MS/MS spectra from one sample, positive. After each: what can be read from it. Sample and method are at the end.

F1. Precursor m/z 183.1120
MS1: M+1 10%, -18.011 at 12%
above 40% of base peak	97.0755 [C5H9N2+ (C4H6O2 lost)], 98.0595 [C5H8NO+ (C4H7NO lost)], 139.0859 [C7H11N2O+ (C2H4O lost)]
below 10%	56.0492 [C3H6N+ (C6H9NO2 lost)], 56.9419, 68.0491 [C4H6N+ (C5H9NO2 lost)], 70.0647 [C4H8N+ (C5H7NO2 lost)], 72.0805, 80.0491 [C5H6N+ (C4H9NO2 lost)], 82.0521, 82.0646 [C5H8N+ (C4H7NO2 lost)], 98.9835, 113.9630, 114.0908 [C6H12NO+ (C3H3NO lost)], 131.9735, 165.1016, 183.1122 [precursor]
Which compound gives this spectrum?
The ion is C9H15N2O2+. Eluted at 2.3 min. Collision energy 35.

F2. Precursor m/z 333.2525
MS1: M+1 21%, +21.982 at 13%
above 40% of base peak	219.1733 [C15H23O+ (C5H10N2O lost)]
10-40%	115.0858 [C5H11N2O+], 203.1422 [C14H19O+ (C6H14N2O lost)]
below 10%	70.0646 [C4H8N+], 71.0852, 86.1097, 111.9705, 127.1690, 151.0961, 177.8037, 230.2006, 261.9034
Annotation?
C20H33N2O2+; most likely C20H32N2O2 as [M+H]+. No structure assigned. Eluted at 2.5 min. Collision energy 35.

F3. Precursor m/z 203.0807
above 40% of base peak	203.0809 [precursor]
10-40%	107.0486 [C7H7O+ (C4H4N2O lost)], 134.0594 [C8H8NO+ (C3H3NO lost)]
below 10%	71.9297, 72.0433 [C3H6NO+ (C8H5NO lost)], 79.0538 [C6H7+ (C5H4N2O2 lost)], 102.8943, 106.0646 [C7H8N+ (C4H3NO2 lost)], 119.0486 [C8H7O+ (C3H4N2O lost)], 186.0540 [C11H8NO2+ (NH3 lost)]
Which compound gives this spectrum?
C11H11N2O2+; most likely C11H10N2O2 as [M+H]+. No structure assigned. Eluted at 2.2 min. Collision energy 35.
Possible structures for C11H10N2O2 [M+H]+ (probability): 4-[(4-hydroxyphenyl)methylidene]-2-methyl-1H-imidazol-5-one, CC1=NC(=Cc2ccc(O)cc2)C(=O)N1 49%; 4-[(4-hydroxyphenyl)methylidene]-3-methyl-1H-pyrazol-5-one, CC1=NNC(=O)C1=Cc1ccc(O)cc1 4%; other 47%

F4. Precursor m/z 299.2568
above 40% of base peak	69.0695 [C5H9+], 81.0694 [C6H9+], 83.0850 [C6H11+], 95.0849 [C7H11+], 97.1006 [C7H13+], 109.1006 [C8H13+ (C10H22O3 lost)]
10-40%	57.0696 [C4H9+], 57.0889, 67.0539 [C5H7+], 73.0128, 91.0538 [C7H7+], 93.0690 [C7H9+], 107.0851 [C8H11+ (C10H24O3 lost)], 111.1160 [C8H15+ (C10H20O3 lost)], 119.0846 [C9H11+ (C9H24O3 lost)], 121.1005 [C9H13+ (C9H22O3 lost)], 123.1160 [C9H15+ (C9H20O3 lost)], 133.1007 [C10H13+ (C8H22O3 lost)], 172.1448, 172.9059, 209.9720, 245.2253 [C18H29+ (3 H2O lost)], 263.2363 [C18H31O+ (2 H2O lost)]
Which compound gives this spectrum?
The ion is C18H35O3+. Eluted at 1.9 min. Collision energy 35.

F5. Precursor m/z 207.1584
above 40% of base peak	73.0644 [C4H9O+ (C6H14O3 lost)]
10-40%	57.0695 [C4H9+ (C6H14O4 lost)], 59.0488 [C3H7O+ (C7H16O3 lost)], 89.0592 [C4H9O2+ (C6H14O2 lost)]
below 10%	55.0539 [C4H7+ (C6H16O4 lost)], 57.0332 [C3H5O+ (C7H18O3 lost)], 87.0434, 92.0573, 122.0581, 131.1059, 133.0853, 207.1593 [precursor]
Which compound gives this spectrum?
C10H23O4+; most likely C10H22O4 as [M+H]+. No structure assigned. Eluted at 1.9 min. Collision energy 35.
Possible structures for C10H22O4 [M+H]+ (probability): COCC(C)OCC(C)OCC(C)O 23%; 3-[3-(3-methoxypropoxy)propoxy]propan-1-ol, COCCCOCCCOCCCO 5%; 1-[1-(2-methoxypropoxy)propan-2-yloxy]propan-2-ol, COC(C)COCC(C)OCC(C)O 3%; other 69%

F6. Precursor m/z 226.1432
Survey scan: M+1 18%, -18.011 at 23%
above 40% of base peak	138.0542 [C7H8NO2+ (C5H12O lost)]
10-40%	208.1323 [C12H18NO2+ (H2O lost)]
below 10%	55.0175, 84.0440, 96.0441, 142.0490, 152.0697 [C8H10NO2+ (C4H10O lost)], 226.1431 [precursor]
Annotation?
C12H20NO3+; most likely C12H19NO3 as [M+H]+. No structure assigned. Eluted at 2.4 min. Collision energy 35.

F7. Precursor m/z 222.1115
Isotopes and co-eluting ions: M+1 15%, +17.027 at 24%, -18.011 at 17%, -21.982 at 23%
above 40% of base peak	149.0227 [C8H5O3+ (C4H11N lost)], 222.1116 [precursor]
10-40%	121.0279 [C7H5O2+ (C5H11NO lost)]
below 10%	65.0382 [C5H5+ (C7H11NO3 lost)], 103.0600, 105.0329, 105.0694, 110.9959, 134.0961, 139.0383 [C7H7O3+ (C5H9N lost)], 190.0235
Annotation?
The ion is C12H16NO3+. Eluted at 2.2 min. Collision energy 35.

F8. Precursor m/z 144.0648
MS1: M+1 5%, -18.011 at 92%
above 40% of base peak	56.0491 [C3H6N+ (C3H4O3 lost)]
10-40%	84.0439 [C4H6NO+ (C2H4O2 lost)], 94.0282 [C5H4NO+ (CH6O2 lost)], 126.0542 [C6H8NO2+ (H2O lost)], 130.0492 [C5H8NO3+ (CH2 lost)], 144.0647 [precursor]
below 10%	67.0412, 71.0487, 82.0646 [C5H8N+ (CH2O3 lost)], 88.0753 [C4H10NO+ (C2O2 lost)], 98.0594, 98.0958, 112.0390 [C5H6NO2+ (CH4O lost)], 116.0700
Which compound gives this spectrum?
C6H10NO3+; most likely C6H9NO3 as [M+H]+. No structure assigned. Eluted at 2.3 min. Collision energy 35.

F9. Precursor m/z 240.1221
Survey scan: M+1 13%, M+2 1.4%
above 40% of base peak	142.0491 [C6H8NO3+ (C6H10O lost)]
10-40%	240.1219 [precursor]
below 10%	112.0386 [C5H6NO2+ (C7H12O2 lost)], 140.0335 [C6H6NO3+ (C6H12O lost)], 141.0414
Annotation?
[M+H]+ of Dihydroisoflavipucine (C12H17NO4); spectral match. Cc1cc2c(c(=O)[nH]1)OC(C(O)CC(C)C)O2. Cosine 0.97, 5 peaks. Eluted at 2.5 min. Collision energy 35.

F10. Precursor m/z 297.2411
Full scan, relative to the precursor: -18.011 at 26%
above 40% of base peak	57.0696 [C4H9+], 67.0538 [C5H7+], 71.0851 [C5H11+], 81.0694 [C6H9+], 93.0695 [C7H9+], 95.0849 [C7H11+], 261.2206 [C18H29O+ (2 H2O lost)], 279.2309 [C18H31O2+ (H2O lost)]
10-40%	69.0695 [C5H9+], 79.0538 [C6H7+], 91.0538 [C7H7+], 97.1005 [C7H13+], 99.0798 [C6H11O+ (C12H22O2 lost)], 107.0850 [C8H11+ (C10H22O3 lost)], 109.1006 [C8H13+ (C10H20O3 lost)], 111.0080, 121.1006 [C9H13+ (C9H20O3 lost)], 135.1163 [C10H15+ (C8H18O3 lost)], 147.1159 [C11H15+ (C7H18O3 lost)], 166.1433, 173.1323, 179.1415 [C12H19O+ (C6H14O2 lost)], 233.2241 [C17H29+ (CH2O2 + H2O lost)], 243.2095 [C18H27+ (3 H2O lost)], 280.8752
Which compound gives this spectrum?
The ion is C18H33O3+. Eluted at 1.8 min. Collision energy 35.

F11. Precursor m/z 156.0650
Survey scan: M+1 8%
above 40% of base peak	114.0544 [C5H8NO2+ (C2H2O lost)]
10-40%	86.0595 [C4H8NO+ (C3H2O2 lost)]
below 10%	58.0648 [C3H8N+ (C4H2O3 lost)], 111.0913, 156.0650 [precursor]
Identity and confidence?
The ion is C7H10NO3+. Eluted at 2.3 min. Collision energy 35.

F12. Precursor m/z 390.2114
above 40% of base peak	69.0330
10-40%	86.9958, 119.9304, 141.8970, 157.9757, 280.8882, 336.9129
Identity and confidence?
Unknown. Eluted at 1.8 min. Collision energy 35.

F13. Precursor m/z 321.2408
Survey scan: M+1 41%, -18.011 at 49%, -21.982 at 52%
above 40% of base peak	107.0849 [C8H11+], 321.2389 [precursor]
10-40%	67.0533 [C5H7+], 71.0483 [C4H7O+], 121.1008 [C9H13+], 123.1166 [C9H15+ (C11H18O3 lost)]
Best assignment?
The ion is C20H33O3+. Likely class: Prenol lipids. Eluted at 1.7 min. Collision energy 35.

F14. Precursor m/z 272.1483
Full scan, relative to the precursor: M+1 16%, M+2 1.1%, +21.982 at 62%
above 40% of base peak	81.0331 [C5H5O+ (C8H17NO4 lost)], 114.0544 [C5H8NO2+ (C8H14O3 lost)], 123.0799 [C8H11O+ (C5H11NO4 lost)], 193.1216 [C12H17O2+ (CH5NO3 lost)], 236.1273 [C13H18NO3+ (2 H2O lost)], 272.1483 [precursor]
10-40%	57.0695 [C4H9+], 69.0331 [C4H5O+], 87.0436 [C4H7O2+ (C9H15NO3 lost)], 96.0439 [C5H6NO+ (C8H16O4 lost)], 138.0543 [C7H8NO2+ (C6H14O3 lost)], 149.0954 [C10H13O+ (C3H9NO4 lost)], 151.1113 [C10H15O+ (C3H7NO4 lost)], 152.0700 [C8H10NO2+ (C5H12O3 lost)], 165.0904 [C10H13O2+ (C3H9NO3 lost)], 166.0856 [C9H12NO2+ (C4H10O3 lost)], 175.1110 [C12H15O+ (CH7NO4 lost)], 190.1220 [C12H16NO+ (CH6O4 lost)], 193.0853 [C11H13O3+ (C2H9NO2 lost)], 218.1167 [C13H16NO2+ (3 H2O lost)], 254.1375 [C13H20NO4+ (H2O lost)]
below 10%	81.0695 [C6H9+ (C7H13NO5 lost)], 83.0487 [C5H7O+ (C8H15NO4 lost)], 109.0643 [C7H9O+ (C6H13NO4 lost)], 124.0753 [C7H10NO+ (C6H12O4 lost)], 184.0961 [C9H14NO3+ (C4H8O2 lost)], 192.1375 [C12H18NO+ (CH4O4 lost)], 211.0955 [C11H15O4+ (C2H7NO lost)]
Identity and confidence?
The ion is C13H22NO5+. Eluted at 2.5 min. Collision energy 35.

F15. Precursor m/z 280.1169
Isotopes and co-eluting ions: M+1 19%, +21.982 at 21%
above 40% of base peak	234.1115 [C13H16NO3+ (CH2O2 lost)]
10-40%	280.1170 [precursor]
below 10%	107.0846, 109.9551, 150.0257, 165.0903 [C10H13O2+ (C4H5NO3 lost)], 175.0984, 177.0902 [C11H13O2+ (C3H5NO3 lost)], 191.0934, 205.0851 [C12H13O3+ (C2H5NO2 lost)], 206.1168 [C12H16NO2+ (C2H2O3 lost)], 219.0555, 220.0597 [C11H10NO4+ (C3H8O lost)], 237.7328
Identity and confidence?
C14H18NO5+; most likely C14H17NO5 as [M+H]+. No structure assigned. Eluted at 2.2 min. Collision energy 35.
Possible structures for C14H17NO5 [M+H]+ (probability): COc1cc2c(cc1OC)CC(=O)N(CC(=O)O)CC2 (in silico) 10%; COc1cc2c(cc1OC)C1(O)COCC(=O)N1CC2 4%; other 86%

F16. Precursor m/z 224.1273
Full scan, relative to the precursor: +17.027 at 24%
above 40% of base peak	138.0544 [C7H8NO2+ (C5H10O lost)], 224.1273 [precursor]
10-40%	84.0440 [C4H6NO+ (C8H12O2 lost)], 126.0545 [C6H8NO2+ (C6H10O lost)]
below 10%	67.9340, 72.0270, 99.0435 [C5H7O2+ (C7H11NO lost)], 112.0402, 122.0596 [C7H8NO+ (C5H10O2 lost)], 125.0705, 131.0316, 139.0619 [C7H9NO2+•], 143.9660, 164.0704 [C9H10NO2+ (C3H8O lost)], 168.0647 [C8H10NO3+ (C4H8 lost)], 182.0800 [C9H12NO3+ (C3H6 lost)], 206.1162 [C12H16NO2+ (H2O lost)]
What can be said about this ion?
The ion is C12H18NO3+. Eluted at 2.6 min. Collision energy 35.

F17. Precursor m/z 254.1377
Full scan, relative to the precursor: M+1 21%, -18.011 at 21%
above 40% of base peak	81.0331 [C5H5O+ (C8H15NO3 lost)], 81.0694 [C6H9+ (C7H11NO4 lost)], 93.0693 [C7H9+ (C6H11NO4 lost)], 95.0851 [C7H11+ (C6H9NO4 lost)], 96.0439 [C5H6NO+ (C8H14O3 lost)], 114.0544 [C5H8NO2+ (C8H12O2 lost)], 142.0495 [C6H8NO3+ (C7H12O lost)], 156.0650 [C7H10NO3+ (C6H10O lost)], 165.0906 [C10H13O2+ (C3H7NO2 lost)], 236.1275 [C13H18NO3+ (H2O lost)], 254.1377 [precursor]
10-40%	57.0522, 65.9107, 69.0333 [C4H5O+ (C9H15NO3 lost)], 123.0796 [C8H11O+ (C5H9NO3 lost)], 152.0703 [C8H10NO2+ (C5H10O2 lost)], 172.0400, 193.1211 [C12H17O2+ (CH3NO2 lost)], 218.1159 [C13H16NO2+ (2 H2O lost)], 231.1596
What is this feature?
The ion is C13H20NO4+. Eluted at 2.3 min. Collision energy 35.

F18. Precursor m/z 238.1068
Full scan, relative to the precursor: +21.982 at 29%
above 40% of base peak	126.0543 [C6H8NO2+ (C6H8O2 lost)]
10-40%	57.0695 [C4H9+ (C8H7NO4 lost)], 139.0859, 192.1011 [C11H14NO2+ (CH2O2 lost)], 238.1062 [precursor]
below 10%	70.0648 [C4H8N+ (C8H8O4 lost)], 111.0912, 138.0542 [C7H8NO2+ (C5H8O2 lost)], 145.8820, 147.1134, 170.0445 [C7H8NO4+ (C5H8 lost)], 182.0440 [C8H8NO4+ (C4H8 lost)], 235.8577
Annotation?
C12H16NO4+; most likely C12H15NO4 as [M+H]+. No structure assigned. Eluted at 2.4 min. Collision energy 35.
Possible structures for C12H15NO4 [M+H]+ (probability): CC1=CC(=O)C2(OC2C(=O)CC(C)C)C(=O)N1 41%; Fruit rot toxin A, CCC(C)C(=O)C1OC12C(=O)C=C(C)N=C2O 14%; Isoflavipucine, Cc1cc2c(c(O)n1)OC(C(=O)CC(C)C)O2 8%; other 37%

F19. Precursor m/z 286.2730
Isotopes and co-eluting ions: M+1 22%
above 40% of base peak	58.0648 [C3H8N+]
10-40%	86.0961 [C5H12N+], 156.0648, 214.2157 [C13H28NO+ (C4H8O lost)], 286.2728 [precursor]
below 10%	100.0752 [C5H10NO+ (C12H26O lost)], 118.1609, 128.1515, 129.1015, 197.0272
Annotation?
The ion is C17H36NO2+. Eluted at 2.4 min. Collision energy 35.

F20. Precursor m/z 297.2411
above 40% of base peak	67.0537 [C5H7+], 79.0538 [C6H7+], 81.0694 [C6H9+], 81.9665, 156.0646, 161.9796, 200.8303, 279.2312 [C18H31O2+ (H2O lost)]
Which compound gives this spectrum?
The ion is C18H33O3+. Eluted at 2.2 min. Collision energy 35.

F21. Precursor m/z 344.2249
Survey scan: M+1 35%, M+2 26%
above 40% of base peak	89.0592 [C4H9O2+], 133.0852 [C6H13O3+], 327.1981
10-40%	70.0318, 81.0206, 303.9088
Annotation?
The ion is C14H34NO8+. Eluted at 1.9 min. Collision energy 35.

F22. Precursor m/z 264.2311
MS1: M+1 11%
above 40% of base peak	264.2310 [precursor]
10-40%	57.0695 [C4H9+], 71.0850 [C5H11+ (C12H19NO lost)]
below 10%	58.8990, 59.0487 [C3H7O+], 69.0693 [C5H9+ (C12H21NO lost)], 94.0645 [C6H8N+ (C11H22O lost)], 111.9953, 115.9562, 186.8608, 194.8463
Annotation?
The ion is C17H30NO+. Eluted at 2.3 min. Collision energy 35.

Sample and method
Organism: Homo sapiens
Instrument: Obitrap ID-X Tribrid
Study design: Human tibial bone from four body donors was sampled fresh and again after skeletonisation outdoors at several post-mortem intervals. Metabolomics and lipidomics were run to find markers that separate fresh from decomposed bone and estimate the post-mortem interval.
Sample: decomposition stage: Skeletonised; material: tibial bone; time: 834 days post-mortem; method: HILIC, positive ESI, metabolomics; clinical group: deceased body donor
Project: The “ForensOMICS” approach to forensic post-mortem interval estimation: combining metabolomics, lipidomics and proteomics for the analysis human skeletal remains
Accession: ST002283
